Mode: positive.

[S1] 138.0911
strong (>30%): 138.091 [C8H12NO+ precursor]
medium (5-30%): 93.070 [C7H9+ (loss of CH3NO)] 79.054 [C6H7+ (loss of C2H5NO)] 97.065 [C6H9O+ (loss of C2H3N)] 70.065 [C4H8N+ (loss of C4H4O)] 120.081 [C8H10N+ (loss of H2O)] 56.965 113.964 91.054 [C7H7+ (loss of CH5NO)] 95.049 [C6H7O+ (loss of C2H5N)]
-> Ion formula C8H12NO+; adduct and structure open. Estimated probability 0.98. Retention time: 0.6 min.

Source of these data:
Organism or sample type: Homo sapiens
MS platform: Q Exactive
Study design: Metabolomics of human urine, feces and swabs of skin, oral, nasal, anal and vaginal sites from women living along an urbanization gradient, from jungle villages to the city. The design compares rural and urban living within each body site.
Method: C18 positive ESI, Q Exactive
Extract: ethanol-water (9:1)
Clinical group: healthy
Material: feces
Data set: Amerindians UrbanizationGradient
